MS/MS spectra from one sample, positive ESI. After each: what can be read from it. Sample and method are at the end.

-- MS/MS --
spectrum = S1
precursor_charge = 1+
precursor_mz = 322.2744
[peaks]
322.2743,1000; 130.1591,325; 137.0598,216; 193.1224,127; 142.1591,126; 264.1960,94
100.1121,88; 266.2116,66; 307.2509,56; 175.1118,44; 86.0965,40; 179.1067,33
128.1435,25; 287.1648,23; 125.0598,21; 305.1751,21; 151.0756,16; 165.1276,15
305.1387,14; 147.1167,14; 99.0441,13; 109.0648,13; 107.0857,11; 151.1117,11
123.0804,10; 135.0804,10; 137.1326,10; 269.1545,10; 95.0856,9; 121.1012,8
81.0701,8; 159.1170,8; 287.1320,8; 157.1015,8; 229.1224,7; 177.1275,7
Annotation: Composition C20H36NO2+; not identified further. It comes off at 7.4 min.
Annotated peaks: 86.0965: C5H12N+; 99.0441: C5H7O2+; 100.1121: C6H14N+; 109.0648: C7H9O+; 125.0598: C7H9O2+; 128.1435: C8H18N+; 130.1591: C8H20N+; 137.0598: C8H9O2+; 142.1591: C9H20N+; 147.1167: C11H15+; 151.0756: C9H11O2+; 165.1276: C11H17O+; 175.1118: C12H15O+; 179.1067: C11H15O2+; 193.1224: C12H17O2+; 264.1960: C16H26NO2+; 266.2116: C16H28NO2+; 307.2509: C19H33NO2+•; 322.2743: C20H36NO2+ (precursor)

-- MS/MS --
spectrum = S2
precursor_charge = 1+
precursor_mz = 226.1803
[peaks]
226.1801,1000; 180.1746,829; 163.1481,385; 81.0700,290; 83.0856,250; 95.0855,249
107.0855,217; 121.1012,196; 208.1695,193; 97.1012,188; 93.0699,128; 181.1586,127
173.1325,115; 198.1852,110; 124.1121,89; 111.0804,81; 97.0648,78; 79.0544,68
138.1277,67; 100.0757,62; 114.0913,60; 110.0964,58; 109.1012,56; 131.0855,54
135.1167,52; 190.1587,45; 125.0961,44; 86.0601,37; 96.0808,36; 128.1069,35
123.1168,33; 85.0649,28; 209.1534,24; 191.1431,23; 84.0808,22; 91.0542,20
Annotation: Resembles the [M+H-H2O]+ spectrum of Brassylic acid (O=C(O)CCCCCCCCCCCC(=O)O, m/z 227.1642); the precursor differs by +HN -O. That gives C13H24NO2+. Suggests O replaced by NH (such as acid to amide). The scaffold is a hypothesis. It comes off at 7.4 min.
Annotated peaks: 79.0544: C6H7+; 81.0700: C6H9+; 83.0856: C6H11+; 84.0808: C5H10N+; 85.0649: C5H9O+; 91.0542: C7H7+; 93.0699: C7H9+; 95.0855: C7H11+; 96.0808: C6H10N+; 97.0648: C6H9O+; 97.1012: C7H13+; 100.0757: C5H10NO+; 107.0855: C8H11+; 109.1012: C8H13+; 110.0964: C7H12N+; 111.0804: C7H11O+; 114.0913: C6H12NO+; 123.1168: C9H15+; 124.1121: C8H14N+; 125.0961: C8H13O+; 128.1069: C7H14NO+; 131.0855: C10H11+; 135.1167: C10H15+; 138.1277: C9H16N+; 163.1481: C12H19+; 173.1325: C13H17+; 180.1746: C12H22N+; 181.1586: C12H21O+; 190.1587: C13H20N+; 191.1431: C13H19O+; 208.1695: C13H22NO+; 209.1534: C13H21O2+; 226.1801: C13H24NO2+ (precursor)

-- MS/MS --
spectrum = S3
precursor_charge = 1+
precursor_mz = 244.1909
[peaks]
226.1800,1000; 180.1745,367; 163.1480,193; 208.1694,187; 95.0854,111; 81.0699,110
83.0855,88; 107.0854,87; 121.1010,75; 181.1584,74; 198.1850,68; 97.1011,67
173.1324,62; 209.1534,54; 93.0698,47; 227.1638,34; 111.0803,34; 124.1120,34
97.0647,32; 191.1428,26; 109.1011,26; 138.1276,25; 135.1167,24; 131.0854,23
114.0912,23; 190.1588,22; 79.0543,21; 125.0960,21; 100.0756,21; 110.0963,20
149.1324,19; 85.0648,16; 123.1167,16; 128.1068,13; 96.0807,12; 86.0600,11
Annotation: Likely formula C13H25NO3 ([M+H]+, ion C13H26NO3+). It comes off at 7.4 min.
Annotated peaks: 81.0699: C6H9+; 83.0855: C6H11+; 93.0698: C7H9+; 95.0854: C7H11+; 97.1011: C7H13+; 107.0854: C8H11+; 163.1480: C12H19+; 173.1324: C13H17+; 180.1745: C12H22N+; 181.1584: C12H21O+; 198.1850: C12H24NO+; 208.1694: C13H22NO+; 209.1534: C13H21O2+; 226.1800: C13H24NO2+
Structure candidates for C13H25NO3 [M+H]+, most likely first: 13-amino-13-oxotridecanoic acid, NC(=O)CCCCCCCCCCCC(=O)O (in silico): 21%; not listed: 79%

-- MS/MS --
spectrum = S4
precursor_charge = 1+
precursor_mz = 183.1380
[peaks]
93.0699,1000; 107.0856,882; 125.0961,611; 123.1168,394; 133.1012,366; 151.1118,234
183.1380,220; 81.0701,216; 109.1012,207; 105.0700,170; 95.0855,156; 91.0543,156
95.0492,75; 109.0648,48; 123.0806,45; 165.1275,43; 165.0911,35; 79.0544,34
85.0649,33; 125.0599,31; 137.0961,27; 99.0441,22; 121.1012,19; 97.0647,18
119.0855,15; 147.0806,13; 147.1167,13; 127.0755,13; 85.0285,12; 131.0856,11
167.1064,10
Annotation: Composition C11H19O2+; not identified further. It comes off at 7.5 min.
Annotated peaks: 81.0701: C6H9+; 91.0543: C7H7+; 93.0699: C7H9+; 95.0492: C6H7O+; 95.0855: C7H11+; 105.0700: C8H9+; 107.0856: C8H11+; 109.0648: C7H9O+; 109.1012: C8H13+; 123.1168: C9H15+; 125.0961: C8H13O+; 151.1118: C10H15O+; 165.1275: C11H17O+; 183.1380: C11H19O2+ (precursor)

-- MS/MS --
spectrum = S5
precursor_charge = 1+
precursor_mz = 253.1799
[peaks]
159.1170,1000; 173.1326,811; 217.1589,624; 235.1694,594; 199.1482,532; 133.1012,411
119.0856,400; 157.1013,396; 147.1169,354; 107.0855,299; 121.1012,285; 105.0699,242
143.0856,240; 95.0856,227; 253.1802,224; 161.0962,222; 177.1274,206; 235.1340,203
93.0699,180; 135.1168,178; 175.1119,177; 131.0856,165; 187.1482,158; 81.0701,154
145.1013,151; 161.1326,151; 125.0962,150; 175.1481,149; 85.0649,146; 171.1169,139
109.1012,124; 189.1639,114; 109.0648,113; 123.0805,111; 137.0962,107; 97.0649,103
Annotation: Likely formula C15H24O3 ([M+H]+, ion C15H25O3+). It comes off at 7.5 min.
Annotated peaks: 81.0701: C6H9+; 85.0649: C5H9O+; 93.0699: C7H9+; 95.0856: C7H11+; 97.0649: C6H9O+; 105.0699: C8H9+; 107.0855: C8H11+; 109.0648: C7H9O+; 109.1012: C8H13+; 119.0856: C9H11+; 125.0962: C8H13O+; 131.0856: C10H11+; 135.1168: C10H15+; 137.0962: C9H13O+; 147.1169: C11H15+; 157.1013: C12H13+; 159.1170: C12H15+; 161.1326: C12H17+; 171.1169: C13H15+; 173.1326: C13H17+; 175.1119: C12H15O+; 175.1481: C13H19+; 177.1274: C12H17O+; 187.1482: C14H19+; 189.1639: C14H21+; 199.1482: C15H19+; 217.1589: C15H21O+; 235.1694: C15H23O2+; 253.1802: C15H25O3+ (precursor)

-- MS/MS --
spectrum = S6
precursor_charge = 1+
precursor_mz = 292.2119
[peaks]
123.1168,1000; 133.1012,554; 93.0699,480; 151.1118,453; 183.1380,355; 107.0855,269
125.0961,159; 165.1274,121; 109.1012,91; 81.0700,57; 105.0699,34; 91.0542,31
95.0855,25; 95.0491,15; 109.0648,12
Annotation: Composition C14H30NO5+; not identified further. It comes off at 7.5 min.
Annotated peaks: 81.0700: C6H9+; 93.0699: C7H9+; 107.0855: C8H11+; 109.1012: C8H13+; 123.1168: C9H15+; 125.0961: C8H13O+; 151.1118: C10H15O+; 165.1274: C11H17O+; 183.1380: C11H19O2+

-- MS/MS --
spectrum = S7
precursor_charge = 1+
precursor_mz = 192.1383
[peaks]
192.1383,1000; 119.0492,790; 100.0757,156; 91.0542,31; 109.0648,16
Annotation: [M+H]+ of C12H17NO: DEET, CCN(CC)C(=O)c1cccc(C)c1. Class: Benzene and substituted derivatives. It comes off at 7.5 min.
Annotated peaks: 100.0757: C5H10NO+ (piece *C(=O)N(CC)CC); 119.0492: C8H7O+ (piece *C(=O)c1cccc(C)c1); 192.1383: C12H18NO+ (precursor)
Structure candidates for C12H17NO [M+H]+, most likely first: DEET, CCN(CC)C(=O)c1cccc(C)c1: 94%; not listed: 6%

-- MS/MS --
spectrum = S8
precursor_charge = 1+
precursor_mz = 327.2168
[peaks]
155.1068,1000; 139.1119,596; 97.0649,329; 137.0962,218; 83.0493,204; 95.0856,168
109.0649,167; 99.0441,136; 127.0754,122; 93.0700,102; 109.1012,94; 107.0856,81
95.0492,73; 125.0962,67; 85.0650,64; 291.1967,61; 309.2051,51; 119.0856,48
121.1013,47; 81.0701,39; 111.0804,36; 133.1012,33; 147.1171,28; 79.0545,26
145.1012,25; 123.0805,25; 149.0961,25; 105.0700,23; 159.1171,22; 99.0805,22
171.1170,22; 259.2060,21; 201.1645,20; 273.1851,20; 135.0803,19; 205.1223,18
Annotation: Composition C18H31O5+; not identified further. It comes off at 7.6 min.
Annotated peaks: 83.0493: C5H7O+; 85.0650: C5H9O+; 93.0700: C7H9+; 95.0492: C6H7O+; 95.0856: C7H11+; 97.0649: C6H9O+; 99.0441: C5H7O2+; 107.0856: C8H11+; 109.0649: C7H9O+; 109.1012: C8H13+; 119.0856: C9H11+; 125.0962: C8H13O+; 127.0754: C7H11O2+; 137.0962: C9H13O+; 139.1119: C9H15O+; 155.1068: C9H15O2+; 291.1967: C18H27O3+

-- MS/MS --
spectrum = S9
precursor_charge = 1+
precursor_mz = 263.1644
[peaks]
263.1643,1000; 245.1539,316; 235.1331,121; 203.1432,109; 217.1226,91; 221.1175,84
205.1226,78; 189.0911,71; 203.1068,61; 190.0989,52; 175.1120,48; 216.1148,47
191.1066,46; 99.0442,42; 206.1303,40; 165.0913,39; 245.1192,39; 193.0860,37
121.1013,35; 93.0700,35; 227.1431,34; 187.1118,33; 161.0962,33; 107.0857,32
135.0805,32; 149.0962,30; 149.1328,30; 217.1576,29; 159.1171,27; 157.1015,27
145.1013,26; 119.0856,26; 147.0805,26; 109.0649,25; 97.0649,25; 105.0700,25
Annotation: Composition C16H23O3+; not identified further. It comes off at 7.6 min.
Annotated peaks: 93.0700: C7H9+; 97.0649: C6H9O+; 99.0442: C5H7O2+; 105.0700: C8H9+; 107.0857: C8H11+; 109.0649: C7H9O+; 119.0856: C9H11+; 135.0805: C9H11O+; 145.1013: C11H13+; 147.0805: C10H11O+; 149.0962: C10H13O+; 149.1328: C11H17+; 157.1015: C12H13+; 159.1171: C12H15+; 161.0962: C11H13O+; 165.0913: C10H13O2+; 175.1120: C12H15O+; 187.1118: C13H15O+; 189.0911: C12H13O2+; 190.0989: C12H14O2+•; 191.1066: C12H15O2+; 193.0860: C11H13O3+; 203.1068: C13H15O2+; 203.1432: C14H19O+; 205.1226: C13H17O2+; 206.1303: C13H18O2+•; 216.1148: C14H16O2+•; 217.1226: C14H17O2+; 221.1175: C13H17O3+; 227.1431: C16H19O+; 235.1331: C14H19O3+; 245.1539: C16H21O2+; 263.1643: C16H23O3+ (precursor)

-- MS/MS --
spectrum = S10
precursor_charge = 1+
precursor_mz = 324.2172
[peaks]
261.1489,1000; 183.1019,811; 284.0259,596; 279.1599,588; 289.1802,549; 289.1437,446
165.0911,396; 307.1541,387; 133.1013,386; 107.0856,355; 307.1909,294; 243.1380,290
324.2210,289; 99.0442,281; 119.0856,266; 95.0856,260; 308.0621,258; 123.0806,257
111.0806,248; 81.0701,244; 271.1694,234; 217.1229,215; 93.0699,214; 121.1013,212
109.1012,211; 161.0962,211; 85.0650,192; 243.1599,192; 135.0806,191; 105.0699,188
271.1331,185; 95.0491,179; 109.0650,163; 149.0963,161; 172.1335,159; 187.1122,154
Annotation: Likely formula C18H26O4 ([M+NH4]+, ion C18H30NO4+). It comes off at 7.6 min.
Annotated peaks: 81.0701: C6H9+; 85.0650: C5H9O+; 93.0699: C7H9+; 95.0491: C6H7O+; 95.0856: C7H11+; 99.0442: C5H7O2+; 105.0699: C8H9+; 107.0856: C8H11+; 109.0650: C7H9O+; 109.1012: C8H13+; 111.0806: C7H11O+; 119.0856: C9H11+; 135.0806: C9H11O+; 149.0963: C10H13O+; 161.0962: C11H13O+; 165.0911: C10H13O2+; 172.1335: C9H18NO2+; 183.1019: C10H15O3+; 243.1380: C16H19O2+; 243.1599: C13H23O4+; 261.1489: C16H21O3+; 271.1694: C18H23O2+; 279.1599: C16H23O4+; 289.1802: C18H25O3+; 307.1909: C18H27O4+; 324.2210: C18H30NO4+ (precursor)

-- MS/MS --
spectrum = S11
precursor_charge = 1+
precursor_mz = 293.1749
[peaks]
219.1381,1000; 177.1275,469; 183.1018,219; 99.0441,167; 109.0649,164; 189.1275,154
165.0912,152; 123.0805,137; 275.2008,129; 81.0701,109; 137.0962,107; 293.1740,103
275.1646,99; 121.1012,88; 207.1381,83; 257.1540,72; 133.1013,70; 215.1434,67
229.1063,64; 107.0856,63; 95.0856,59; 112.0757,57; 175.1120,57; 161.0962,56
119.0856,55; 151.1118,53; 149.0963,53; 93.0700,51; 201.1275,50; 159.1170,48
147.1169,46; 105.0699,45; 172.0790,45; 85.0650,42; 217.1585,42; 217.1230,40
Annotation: Composition C17H25O4+; not identified further. It comes off at 7.6 min.
Annotated peaks: 81.0701: C6H9+; 85.0650: C5H9O+; 93.0700: C7H9+; 95.0856: C7H11+; 99.0441: C5H7O2+; 105.0699: C8H9+; 107.0856: C8H11+; 109.0649: C7H9O+; 119.0856: C9H11+; 137.0962: C9H13O+; 147.1169: C11H15+; 149.0963: C10H13O+; 151.1118: C10H15O+; 159.1170: C12H15+; 161.0962: C11H13O+; 165.0912: C10H13O2+; 175.1120: C12H15O+; 177.1275: C12H17O+; 183.1018: C10H15O3+; 189.1275: C13H17O+; 201.1275: C14H17O+; 207.1381: C13H19O2+; 215.1434: C15H19O+; 217.1230: C14H17O2+; 217.1585: C15H21O+; 219.1381: C14H19O2+; 257.1540: C17H21O2+; 275.1646: C17H23O3+; 293.1740: C17H25O4+ (precursor)

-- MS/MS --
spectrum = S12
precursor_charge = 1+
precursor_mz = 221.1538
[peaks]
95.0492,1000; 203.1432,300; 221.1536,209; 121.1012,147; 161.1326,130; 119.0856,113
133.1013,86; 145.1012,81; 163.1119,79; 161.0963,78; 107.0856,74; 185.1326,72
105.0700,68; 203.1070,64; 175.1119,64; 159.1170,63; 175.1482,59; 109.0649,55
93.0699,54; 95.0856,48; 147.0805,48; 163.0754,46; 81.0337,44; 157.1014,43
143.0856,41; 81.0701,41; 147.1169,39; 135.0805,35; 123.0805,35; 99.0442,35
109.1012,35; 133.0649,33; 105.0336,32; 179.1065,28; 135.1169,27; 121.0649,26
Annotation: Composition C14H21O2+; not identified further. It comes off at 7.6 min.
Annotated peaks: 81.0337: C5H5O+; 81.0701: C6H9+; 93.0699: C7H9+; 95.0492: C6H7O+; 95.0856: C7H11+; 105.0700: C8H9+; 107.0856: C8H11+; 109.0649: C7H9O+; 119.0856: C9H11+; 143.0856: C11H11+; 145.1012: C11H13+; 147.0805: C10H11O+; 157.1014: C12H13+; 159.1170: C12H15+; 161.0963: C11H13O+; 161.1326: C12H17+; 163.0754: C10H11O2+; 163.1119: C11H15O+; 175.1119: C12H15O+; 175.1482: C13H19+; 185.1326: C14H17+; 203.1432: C14H19O+; 221.1536: C14H21O2+ (precursor)

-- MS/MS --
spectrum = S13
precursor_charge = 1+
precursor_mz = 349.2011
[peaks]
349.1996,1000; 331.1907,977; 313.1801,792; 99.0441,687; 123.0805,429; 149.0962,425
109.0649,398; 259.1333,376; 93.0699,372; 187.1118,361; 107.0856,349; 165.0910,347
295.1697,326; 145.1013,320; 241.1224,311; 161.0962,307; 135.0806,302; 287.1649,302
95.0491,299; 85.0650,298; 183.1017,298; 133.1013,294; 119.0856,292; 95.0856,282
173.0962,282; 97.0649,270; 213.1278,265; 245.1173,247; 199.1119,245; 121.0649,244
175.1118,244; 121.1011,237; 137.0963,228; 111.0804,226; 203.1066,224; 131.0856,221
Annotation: Composition C20H29O5+; not identified further. It comes off at 7.6 min.
Annotated peaks: 85.0650: C5H9O+; 93.0699: C7H9+; 95.0491: C6H7O+; 95.0856: C7H11+; 97.0649: C6H9O+; 99.0441: C5H7O2+; 107.0856: C8H11+; 109.0649: C7H9O+; 111.0804: C7H11O+; 119.0856: C9H11+; 121.0649: C8H9O+; 131.0856: C10H11+; 135.0806: C9H11O+; 137.0963: C9H13O+; 145.1013: C11H13+; 149.0962: C10H13O+; 161.0962: C11H13O+; 165.0910: C10H13O2+; 173.0962: C12H13O+; 175.1118: C12H15O+; 183.1017: C10H15O3+; 187.1118: C13H15O+; 199.1119: C14H15O+; 203.1066: C13H15O2+; 213.1278: C15H17O+; 245.1173: C15H17O3+; 259.1333: C16H19O3+; 287.1649: C18H23O3+; 295.1697: C20H23O2+; 313.1801: C20H25O3+; 331.1907: C20H27O4+; 349.1996: C20H29O5+ (precursor)

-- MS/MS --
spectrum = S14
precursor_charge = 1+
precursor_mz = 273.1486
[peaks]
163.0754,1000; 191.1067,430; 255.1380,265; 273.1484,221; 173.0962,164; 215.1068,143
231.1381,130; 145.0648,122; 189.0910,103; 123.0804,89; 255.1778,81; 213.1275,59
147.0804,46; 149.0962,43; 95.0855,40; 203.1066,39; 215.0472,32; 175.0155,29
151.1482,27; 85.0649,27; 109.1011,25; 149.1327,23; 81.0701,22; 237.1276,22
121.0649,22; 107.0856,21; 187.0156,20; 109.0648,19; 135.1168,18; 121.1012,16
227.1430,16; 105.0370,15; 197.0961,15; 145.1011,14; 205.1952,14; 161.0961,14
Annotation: Composition C17H21O3+; not identified further. It comes off at 7.6 min.
Annotated peaks: 95.0855: C7H11+; 145.0648: C10H9O+; 147.0804: C10H11O+; 149.0962: C10H13O+; 163.0754: C10H11O2+; 173.0962: C12H13O+; 189.0910: C12H13O2+; 191.1067: C12H15O2+; 213.1275: C15H17O+; 215.1068: C14H15O2+; 231.1381: C15H19O2+; 255.1380: C17H19O2+; 273.1484: C17H21O3+ (precursor)

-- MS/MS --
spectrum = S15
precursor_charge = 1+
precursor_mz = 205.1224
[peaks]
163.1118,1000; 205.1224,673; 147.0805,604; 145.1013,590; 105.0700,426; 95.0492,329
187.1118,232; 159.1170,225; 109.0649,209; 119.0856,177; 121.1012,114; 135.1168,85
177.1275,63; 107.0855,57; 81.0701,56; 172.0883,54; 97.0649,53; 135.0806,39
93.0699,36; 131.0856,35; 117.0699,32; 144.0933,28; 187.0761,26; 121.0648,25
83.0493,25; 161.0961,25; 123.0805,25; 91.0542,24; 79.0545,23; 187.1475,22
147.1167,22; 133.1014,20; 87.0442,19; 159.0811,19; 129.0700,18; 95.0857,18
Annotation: Composition C13H17O2+; not identified further. It comes off at 7.6 min.
Annotated peaks: 81.0701: C6H9+; 95.0492: C6H7O+; 97.0649: C6H9O+; 105.0700: C8H9+; 107.0855: C8H11+; 109.0649: C7H9O+; 119.0856: C9H11+; 135.1168: C10H15+; 145.1013: C11H13+; 147.0805: C10H11O+; 159.1170: C12H15+; 163.1118: C11H15O+; 177.1275: C12H17O+; 187.1118: C13H15O+; 205.1224: C13H17O2+ (precursor)

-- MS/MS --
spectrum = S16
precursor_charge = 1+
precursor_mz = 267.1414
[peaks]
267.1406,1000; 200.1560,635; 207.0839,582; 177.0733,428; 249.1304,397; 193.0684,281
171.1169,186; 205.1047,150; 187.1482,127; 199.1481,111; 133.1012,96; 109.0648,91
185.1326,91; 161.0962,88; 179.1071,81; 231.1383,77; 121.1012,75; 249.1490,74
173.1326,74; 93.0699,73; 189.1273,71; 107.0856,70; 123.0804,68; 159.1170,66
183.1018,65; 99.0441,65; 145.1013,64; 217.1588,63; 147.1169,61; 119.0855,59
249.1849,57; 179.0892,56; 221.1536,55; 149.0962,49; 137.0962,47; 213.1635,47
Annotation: Composition C15H23O2S+; not identified further. It comes off at 7.7 min.
Annotated peaks: 93.0699: C7H9+; 99.0441: C5H7O2+; 107.0856: C8H11+; 109.0648: C7H9O+; 119.0855: C9H11+; 137.0962: C9H13O+; 145.1013: C11H13+; 147.1169: C11H15+; 149.0962: C10H13O+; 159.1170: C12H15+; 161.0962: C11H13O+; 171.1169: C13H15+; 173.1326: C13H17+; 177.0733: C11H13S+; 179.0892: C11H15S+; 179.1071: C11H15O2+; 185.1326: C14H17+; 187.1482: C14H19+; 189.1273: C13H17O+; 193.0684: C11H13OS+; 199.1481: C15H19+; 200.1560: C15H20+•; 205.1047: C13H17S+; 207.0839: C12H15OS+; 217.1588: C15H21O+; 221.1536: C14H21O2+; 231.1383: C15H19O2+; 249.1304: C15H21OS+; 267.1406: C15H23O2S+ (precursor)

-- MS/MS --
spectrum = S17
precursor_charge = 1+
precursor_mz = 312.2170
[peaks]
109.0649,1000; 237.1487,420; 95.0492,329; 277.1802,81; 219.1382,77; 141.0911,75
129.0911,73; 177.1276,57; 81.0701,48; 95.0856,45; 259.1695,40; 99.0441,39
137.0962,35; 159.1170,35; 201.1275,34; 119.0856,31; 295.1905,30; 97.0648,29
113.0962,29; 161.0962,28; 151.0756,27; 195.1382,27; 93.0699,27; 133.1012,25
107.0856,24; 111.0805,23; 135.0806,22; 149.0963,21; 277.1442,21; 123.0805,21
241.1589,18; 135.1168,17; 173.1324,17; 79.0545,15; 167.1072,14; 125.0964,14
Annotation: Composition C17H30NO4+; not identified further. It comes off at 7.7 min.
Annotated peaks: 81.0701: C6H9+; 95.0492: C6H7O+; 95.0856: C7H11+; 109.0649: C7H9O+; 129.0911: C7H13O2+; 141.0911: C8H13O2+; 177.1276: C12H17O+; 219.1382: C14H19O2+; 237.1487: C14H21O3+; 277.1802: C17H25O3+

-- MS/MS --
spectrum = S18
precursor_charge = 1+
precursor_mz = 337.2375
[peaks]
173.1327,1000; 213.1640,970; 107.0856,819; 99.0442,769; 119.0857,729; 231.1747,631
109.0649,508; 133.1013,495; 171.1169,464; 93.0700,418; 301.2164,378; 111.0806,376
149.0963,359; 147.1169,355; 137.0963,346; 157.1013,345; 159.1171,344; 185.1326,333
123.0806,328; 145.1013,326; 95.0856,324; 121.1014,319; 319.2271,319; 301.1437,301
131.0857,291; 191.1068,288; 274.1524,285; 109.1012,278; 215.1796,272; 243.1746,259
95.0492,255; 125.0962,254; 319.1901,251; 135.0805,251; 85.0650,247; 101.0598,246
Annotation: Composition C20H33O4+; not identified further. It comes off at 7.7 min.
Annotated peaks: 85.0650: C5H9O+; 93.0700: C7H9+; 95.0492: C6H7O+; 95.0856: C7H11+; 99.0442: C5H7O2+; 101.0598: C5H9O2+; 107.0856: C8H11+; 109.0649: C7H9O+; 109.1012: C8H13+; 111.0806: C7H11O+; 119.0857: C9H11+; 125.0962: C8H13O+; 131.0857: C10H11+; 135.0805: C9H11O+; 137.0963: C9H13O+; 145.1013: C11H13+; 147.1169: C11H15+; 149.0963: C10H13O+; 157.1013: C12H13+; 159.1171: C12H15+; 171.1169: C13H15+; 173.1327: C13H17+; 185.1326: C14H17+; 191.1068: C12H15O2+; 215.1796: C16H23+; 231.1747: C16H23O+; 243.1746: C17H23O+; 301.2164: C20H29O2+; 319.2271: C20H31O3+

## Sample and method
Source given for the study: environmental samples
MS platform: Q Exactive
Study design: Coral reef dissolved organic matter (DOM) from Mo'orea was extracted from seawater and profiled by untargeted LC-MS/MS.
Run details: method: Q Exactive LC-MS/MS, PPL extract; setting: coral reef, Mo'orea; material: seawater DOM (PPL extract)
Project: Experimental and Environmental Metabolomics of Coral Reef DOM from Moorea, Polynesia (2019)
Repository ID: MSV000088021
